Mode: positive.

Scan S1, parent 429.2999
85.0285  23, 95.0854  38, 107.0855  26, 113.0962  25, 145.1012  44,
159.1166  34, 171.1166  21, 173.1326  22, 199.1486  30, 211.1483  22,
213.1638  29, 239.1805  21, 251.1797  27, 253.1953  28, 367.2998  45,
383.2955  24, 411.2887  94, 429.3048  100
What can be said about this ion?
Unassigned. Elutes at 5.2 min.

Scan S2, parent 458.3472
57.0702  4, 60.0811  10 "C3H10N+", 78.8698  4, 84.8884  5, 85.0285  100 "C4H5O2+",
95.0850  7 "C7H11+", 109.1011  8 "C8H13+", 129.1532  4, 153.1908  4, 315.2520  17 "C18H35O4+",
390.3117  5, 458.3477  71 "precursor"
Annotation?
CAR 18:1;O2, C25H47NO6, [M+H]+; acylcarnitine by its class-specific fragments. Elutes at 5.3 min.

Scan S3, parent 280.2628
55.0547  9 "C4H7+", 56.0500  14 "C3H6N+", 60.0447  4 "C2H6NO+", 67.0546  19 "C5H7+", 69.0703  12 "C5H9+",
79.0544  7 "C6H7+", 81.0699  29 "C6H9+", 82.0652  5 "C5H8N+", 83.0857  9 "C6H11+", 93.0699  9 "C7H9+",
95.0854  24 "C7H11+", 107.0855  6 "C8H11+", 109.1012  13 "C8H13+", 121.1011  7 "C9H13+", 123.1167  4 "C9H15+",
250.2527  11 "C17H32N+", 262.2525  13 "C18H32N+", 280.2632  100 "precursor"
Best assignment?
Ion formula C18H34NO+; adduct and structure open. Estimated probability 0.99. Elutes at 5.4 min.

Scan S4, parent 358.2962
54.9421  3, 60.0812  6 "C3H10N+", 69.0699  3, 69.9352  3, 81.0700  15 "C6H9+",
85.0285  100 "C4H5O2+", 93.0700  5 "C7H9+", 95.0857  5 "C7H11+", 106.9200  3, 107.0856  5 "C8H11+",
109.1011  4 "C8H13+", 119.0854  4 "C9H11+", 121.1014  6 "C9H13+", 133.1008  5 "C10H13+", 135.1169  6 "C10H15+",
197.1883  6, 299.2207  5 "C17H31O4+", 358.2949  44 "precursor"
Identity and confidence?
CAR 13:0, C20H39NO4, [M+H]+; acylcarnitine by its class-specific fragments. Elutes at 5.4 min.

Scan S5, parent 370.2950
60.0813  13 "C3H10N+", 85.0285  100 "C4H5O2+", 311.2210  4 "C18H31O4+", 370.2982  35 "precursor"
What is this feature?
Fragments are those of a acylcarnitine. Mass fits CAR 14:1, C21H39NO4, as [M+H]+. Elutes at 5.4 min.

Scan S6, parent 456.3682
60.0812  23 "C3H10N+", 67.0545  4 "C5H7+", 69.0702  4, 81.0699  7 "C6H9+", 85.0285  100 "C4H5O2+",
97.1013  5 "C7H13+", 118.9006  4, 121.1014  8 "C9H13+", 132.9566  4, 135.1170  6 "C10H15+",
214.1712  4, 456.3693  37 "precursor"
Identity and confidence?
acylcarnitine; CAR 19:1;O; C26H49NO5; [M+H]+. Elutes at 5.4 min.

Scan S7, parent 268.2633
55.0546  4 "C4H7+", 56.0498  11 "C3H6N+", 57.0702  3 "C4H9+", 60.0447  2 "C2H6NO+", 67.0545  7 "C5H7+",
69.0700  4 "C5H9+", 71.0857  2 "C5H11+", 79.0544  3 "C6H7+", 81.0700  10 "C6H9+", 83.0856  3 "C6H11+",
93.0697  7 "C7H9+", 95.0856  8 "C7H11+", 135.1170  2 "C10H15+", 221.8874  2, 221.9070  7,
238.2524  15 "C16H32N+", 250.2526  13 "C17H32N+", 268.2632  100 "precursor"
Best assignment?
Ion formula C17H34NO+; adduct and structure open. Estimated probability 1.00. Elutes at 5.5 min.

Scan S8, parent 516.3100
60.0813  6 "C3H10N+", 86.0965  15 "C5H12N+", 104.1069  100 "C5H14NO+", 184.0736  96 "C5H15NO4P+", 387.2595  8,
425.1925  8
What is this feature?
LPC 18:4, C26H46NO7P, [M+H]+; lysophosphatidylcholine by its class-specific fragments. Double-bond position and branching are not determined. Elutes at 5.5 min.

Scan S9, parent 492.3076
60.0811  7 "C3H10N+", 86.0965  24 "C5H12N+", 104.1070  91 "C5H14NO+", 124.9995  10 "C2H6O4P+", 184.0733  100 "C5H15NO4P+",
474.2999  5 "C24H45NO6P+", 492.3079  8 "precursor"
What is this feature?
[M+H]+ of LPC 16:2, C24H46NO7P (rule-based lipid annotation). Double-bond position and branching are not determined. Elutes at 5.5 min.

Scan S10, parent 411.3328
60.0560  6, 70.0654  26 "C4H8N+", 72.0810  3 "C4H10N+", 81.0700  3 "C6H9+", 83.0855  3 "C6H11+",
95.0853  4 "C7H11+", 112.0869  13 "C5H10N3+", 113.0706  4 "C5H9N2O+", 114.1027  4 "C5H12N3+", 115.0866  12 "C5H11N2O+",
116.0706  21 "C5H10NO2+", 121.1010  3 "C9H13+", 158.0925  40 "C6H12N3O2+", 175.1191  21 "C6H15N4O2+", 351.3022  3,
352.2855  14 "C21H38NO3+", 394.3064  9, 411.3329  100 "precursor"
Best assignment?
FA 16:1 amide of arginine, C22H42N4O3, [M+H]+ (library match). The chain is known only by its carbons and double bonds. Compound class: N-acyl amide. Elutes at 5.5 min.

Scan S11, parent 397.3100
81.0699  14 "C6H9+", 91.9296  11, 93.0700  9 "C7H9+", 95.0856  14 "C7H11+", 107.0854  13 "C8H11+",
119.0855  100 "C9H11+", 133.1010  9 "C10H13+", 135.1169  11 "C10H15+", 147.1173  8 "C11H15+", 161.1329  9 "C12H17+",
163.1493  8, 175.1486  7 "C13H19+", 187.1490  8 "C14H19+", 215.1807  8, 254.2014  8,
255.2103  10 "C19H27+", 379.3133  13, 397.3101  58 "precursor"
What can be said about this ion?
Ion formula C27H41O2+; adduct and structure open. Class: Steroids and steroid derivatives. Estimated probability 0.98. Elutes at 5.6 min.

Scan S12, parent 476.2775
67.0545  21 "C5H7+", 69.0700  4 "C5H9+", 79.0544  10 "C6H7+", 81.0700  22 "C6H9+", 91.0538  3,
93.0699  11 "C7H9+", 95.0856  25 "C7H11+", 107.0853  4, 109.1012  13 "C8H13+", 121.1012  11 "C9H13+",
133.1006  3, 135.1169  3, 335.2579  100 "C21H35O3+", 336.2608  10, 352.4297  3
Identity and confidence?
Lipid: LPE 18:3 (C23H42NO7P, [M+H]+). Elutes at 5.6 min.

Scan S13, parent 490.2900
86.0965  17 "C5H12N+", 104.1069  100 "C5H14NO+", 146.9817  19 "C2H5NaO4P+", 285.2419  10 "C17H33O3+", 431.2167  41 "C19H37NaO7P+",
432.2209  3, 490.2907  6 "precursor"
Identity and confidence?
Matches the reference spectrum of LPC 14:0: C22H46NO7P, ion [M+Na]+. Compound class: lysophosphatidylcholine. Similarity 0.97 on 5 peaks. Elutes at 5.6 min.

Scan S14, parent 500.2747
67.0545  38 "C5H7+", 79.0545  38 "C6H7+", 81.0700  36 "C6H9+", 91.0542  41 "C7H7+", 93.0698  43 "C7H9+",
95.0855  45 "C7H11+", 97.0648  8 "C6H9O+", 105.0699  17 "C8H9+", 107.0856  29 "C8H11+", 117.0700  9 "C9H9+",
119.0857  25 "C9H11+", 121.1012  9 "C9H13+", 126.0220  9, 129.0698  8 "C10H9+", 131.0855  30 "C10H11+",
145.1009  8 "C11H13+", 359.2581  100 "C23H35O3+", 360.2647  8 "C19H39NO3P+"
Which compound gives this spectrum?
Lipid: LPE 20:5 (C25H42NO7P, [M+H]+). Elutes at 5.6 min.

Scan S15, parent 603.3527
70.0656  4, 86.0966  6, 95.0854  6 "C7H11+", 109.1016  6 "C8H13+", 123.1166  5 "C9H15+",
135.1167  10 "C10H15+", 151.0753  100 "C9H11O2+", 175.0757  17 "C11H11O2+", 177.0914  10 "C11H13O2+", 177.1650  4,
191.1066  48 "C12H15O2+", 203.1804  4 "C15H23+", 205.1225  31 "C13H17O2+", 217.0869  12 "C13H13O3+", 219.1378  4,
245.2252  4, 247.0979  11, 409.3081  5
Identity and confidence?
Ion formula C34H51O9+; adduct and structure open. Estimated probability 0.92. Elutes at 5.6 min.

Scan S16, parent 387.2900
81.0700  12 "C6H9+", 95.0854  14 "C7H11+", 105.0698  13 "C8H9+", 107.0853  8 "C8H11+", 115.0753  16 "C6H11O2+",
119.0857  15 "C9H11+", 133.1011  14 "C10H13+", 145.1011  14 "C11H13+", 147.1165  11 "C11H15+", 159.1163  15 "C12H15+",
199.1481  27 "C15H19+", 209.1322  19 "C16H17+", 213.1640  16 "C16H21+", 227.1427  17 "C16H19O+", 227.1794  14 "C17H23+",
337.2542  14, 369.2787  100 "C25H37O2+", 387.2887  13 "precursor"
Annotation?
Ion formula C25H39O3+; adduct and structure open. Class: Steroids and steroid derivatives. Estimated probability 1.00. Elutes at 5.6 min.

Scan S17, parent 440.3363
60.0812  21 "C3H10N+", 81.0702  5 "C6H9+", 85.0285  100 "C4H5O2+", 95.0855  10 "C7H11+", 109.1015  8 "C8H13+",
109.9655  5, 135.1162  5 "C10H15+", 145.0498  7 "C6H9O4+", 276.1516  5, 440.3367  67 "precursor"
Which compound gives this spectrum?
Lipid: CAR 18:2;O (C25H45NO5, [M+H]+). Elutes at 5.7 min.

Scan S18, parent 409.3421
67.0546  3 "C5H7+", 81.0699  4 "C6H9+", 84.0809  100 "C5H10N+", 101.1072  4 "C5H13N2+", 129.1022  68 "C6H13N2O+",
130.0863  44 "C6H12NO2+", 147.1127  23 "C6H15N2O2+", 409.3427  46 "precursor"
Identity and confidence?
[M+H]+ of FA 18:2 amide of lysine, C24H44N2O3; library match, given at the level the spectrum supports. The chain is known only by its carbons and double bonds. Belongs to N-acyl amide. Elutes at 5.7 min.

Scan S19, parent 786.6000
70.0655  24 "C4H8N+", 72.0811  22 "C4H10N+", 84.0445  8 "C4H6NO+", 84.0810  16 "C5H10N+", 86.0964  39 "C5H12N+",
95.0856  4 "C7H11+", 104.1070  5 "C5H14NO+", 110.0718  13, 120.0809  16 "C8H10N+", 129.1023  20,
136.0755  4 "C8H10NO+", 149.1322  4 "C11H17+", 184.0733  100 "C5H15NO4P+", 221.1552  5, 339.2668  5 "C17H40O4P+",
342.7888  4, 357.2789  71 "C24H37O2+", 358.2824  27
Best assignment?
PC 36:2, C44H84NO8P, [M+H]+; phosphatidylcholine by its class-specific fragments. Only the total of carbons and double bonds is known. Elutes at 5.7 min.

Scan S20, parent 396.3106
60.0812  13 "C3H10N+", 69.0701  6 "C5H9+", 81.0698  3, 83.0855  3, 85.0285  100 "C4H5O2+",
95.0854  4 "C7H11+", 144.1018  3, 396.3108  44 "precursor"
Identity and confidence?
Ion formula C23H42NO4+; adduct and structure open. Class: Fatty Acyls. Estimated probability 1.00. Elutes at 5.7 min.

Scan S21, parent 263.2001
79.0543  36 "C6H7+", 81.0699  32 "C6H9+", 91.0543  29 "C7H7+", 93.0699  64 "C7H9+", 95.0855  27 "C7H11+",
105.0699  43 "C8H9+", 107.0855  42 "C8H11+", 119.0855  54 "C9H11+", 121.1010  39 "C9H13+", 133.1011  58 "C10H13+",
147.1168  43 "C11H15+", 149.1326  21 "C11H17+", 161.0963  22 "C11H13O+", 161.1326  33 "C12H17+", 175.1116  25 "C12H15O+",
203.1798  25 "C15H23+", 245.1894  22 "C17H25O+", 263.2003  100 "precursor"
Best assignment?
Ion formula C17H27O2+; adduct and structure open. Estimated probability 1.00. Elutes at 5.7 min.

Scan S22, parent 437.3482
60.0560  7, 67.0545  4 "C5H7+", 70.0654  30 "C4H8N+", 72.0811  3 "C4H10N+", 81.0700  5 "C6H9+",
95.0855  5 "C7H11+", 112.0869  15 "C5H10N3+", 113.0708  3 "C5H9N2O+", 114.1025  4 "C5H12N3+", 115.0866  12 "C5H11N2O+",
116.0706  21 "C5H10NO2+", 130.0974  4 "C5H12N3O+", 158.0925  41 "C6H12N3O2+", 175.1189  24 "C6H15N4O2+", 377.3161  3 "C23H41N2O2+",
378.3000  8 "C23H40NO3+", 420.3220  8 "C24H42N3O3+", 437.3486  100 "precursor"
What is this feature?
Ion C24H45N4O3+, likely [M+H]+ of C24H44N4O3; structure open. Class: Carboxylic acids and derivatives. Estimated probability 0.99. Elutes at 5.8 min.

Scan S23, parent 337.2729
55.0547  18 "C4H7+", 57.0340  19 "C3H5O+", 67.0546  47 "C5H7+", 69.0702  36 "C5H9+", 81.0700  74 "C6H9+",
83.0856  35 "C6H11+", 93.0698  17 "C7H9+", 95.0855  73 "C7H11+", 97.1012  22 "C7H13+", 107.0854  17 "C8H11+",
109.1012  42 "C8H13+", 121.1011  15 "C9H13+", 123.1167  23 "C9H15+", 133.1012  11 "C10H13+", 135.1171  9 "C10H15+",
245.2255  9 "C18H29+", 263.2365  16 "C18H31O+", 337.2737  100 "precursor"
What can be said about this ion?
Ion formula C21H37O3+; adduct and structure open. Possibly formed in the source. Estimated probability 1.00. Elutes at 5.8 min.

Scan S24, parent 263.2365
67.0545  50 "C5H7+", 81.0700  86 "C6H9+", 83.0857  18 "C6H11+", 93.0699  27 "C7H9+", 95.0855  82 "C7H11+",
107.0855  22 "C8H11+", 109.1012  56 "C8H13+", 119.0855  22 "C9H11+", 121.1011  31 "C9H13+", 123.1168  29 "C9H15+",
133.1012  30 "C10H13+", 135.1168  17 "C10H15+", 147.1169  20 "C11H15+", 149.1324  17 "C11H17+", 161.1324  19 "C12H17+",
163.1480  18 "C12H19+", 245.2262  47 "C18H29+", 263.2366  100 "precursor"
What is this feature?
Ion formula C18H31O+; adduct and structure open. Class: Fatty Acyls. Estimated probability 1.00. Elutes at 5.8 min.

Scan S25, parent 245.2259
67.0544  8 "C5H7+", 79.0543  9 "C6H7+", 81.0699  16 "C6H9+", 91.0541  7 "C7H7+", 93.0698  12 "C7H9+",
95.0854  15 "C7H11+", 107.0855  14 "C8H11+", 109.1011  7 "C8H13+", 119.0855  14 "C9H11+", 121.1011  21 "C9H13+",
133.1010  18 "C10H13+", 135.1166  12 "C10H15+", 147.1166  21 "C11H15+", 149.1328  10 "C11H17+", 161.1324  27 "C12H17+",
163.1483  11 "C12H19+", 175.1482  19 "C13H19+", 245.2263  100 "precursor"
Best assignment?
Ion formula C18H29+; adduct and structure open. Estimated probability 1.00. Elutes at 5.8 min.

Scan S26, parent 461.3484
67.0544  8 "C5H7+", 70.0654  29 "C4H8N+", 81.0699  8 "C6H9+", 91.0540  6 "C7H7+", 93.0696  10 "C7H9+",
95.0855  6 "C7H11+", 105.0698  7 "C8H9+", 112.0870  11 "C5H10N3+", 115.0866  10 "C5H11N2O+", 116.0706  15 "C5H10NO2+",
119.0855  25 "C9H11+", 121.1010  6 "C9H13+", 126.0221  15, 158.0925  23 "C6H12N3O2+", 175.1191  19 "C6H15N4O2+",
319.2418  6, 337.2520  11, 461.3484  100 "precursor"
What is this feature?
C26H44N4O3, [M+H]+: FA 20:4 amide of arginine or an isomer (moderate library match). Compound class: N-acyl amide. Elutes at 5.8 min.

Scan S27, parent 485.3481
60.0560  10, 67.0544  5 "C5H7+", 70.0654  37 "C4H8N+", 79.0542  4 "C6H7+", 81.0702  5 "C6H9+",
91.0544  10 "C7H7+", 93.0699  6 "C7H9+", 95.0854  6 "C7H11+", 105.0698  5 "C8H9+", 112.0870  18 "C5H10N3+",
115.0867  13 "C5H11N2O+", 116.0707  21 "C5H10NO2+", 130.0973  5 "C5H12N3O+", 131.0856  4 "C10H11+", 133.1013  4 "C10H13+",
158.0930  25 "C6H12N3O2+", 175.1184  21 "C6H15N4O2+", 485.3485  100 "precursor"
What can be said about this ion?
Lipid FA 22:6 amide of arginine (C28H44N4O3, [M+H]+), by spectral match. Belongs to N-acyl amide. Elutes at 5.8 min.

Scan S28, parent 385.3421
57.0703  5 "C4H9+", 71.0858  4 "C5H11+", 81.0700  4 "C6H9+", 84.0808  100 "C5H10N+", 85.0286  26,
95.0858  3 "C7H11+", 109.1014  3 "C8H13+", 119.0856  4, 129.1021  73 "C6H13N2O+", 130.0863  44 "C6H12NO2+",
147.1127  27 "C6H15N2O2+", 385.3449  49 "precursor"
Best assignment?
C22H44N2O3, seen as [M+H]+. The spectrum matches Lys-C16:0, C(CN)CCC(NC(=O)CCCCCCCCCCCCCCC)C(=O)O (MSI level 2). Alternative with the same formula: CCCCCCCCCCCCCCCC(=O)NCCCCC(N)C(=O)O. Compound class: Carboxylic acids and derivatives. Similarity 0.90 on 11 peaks. Elutes at 5.8 min.

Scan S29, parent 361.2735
55.0548  27 "C4H7+", 57.0340  34 "C3H5O+", 67.0546  100 "C5H7+", 69.0701  39 "C5H9+", 79.0544  80 "C6H7+",
81.0700  82 "C6H9+", 91.0542  96 "C7H7+", 93.0699  80 "C7H9+", 95.0855  89 "C7H11+", 105.0699  64 "C8H9+",
107.0857  34 "C8H11+", 119.0856  61 "C9H11+", 121.1013  36 "C9H13+", 123.0441  41 "C7H7O2+", 129.0546  35 "C6H9O3+",
131.0856  27 "C10H11+", 133.1013  43 "C10H13+", 361.2750  35 "precursor"
Which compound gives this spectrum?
Ion formula C23H37O3+; adduct and structure open. Estimated probability 1.00. Elutes at 5.9 min.

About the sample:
Organism or sample type: Mus musculus
Acquired on: Q Exactive
Material: jejunum
Method: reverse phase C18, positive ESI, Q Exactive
Extract: methanol-water (1:1)
Data set: ABX 3D Mouse Plates 1-16
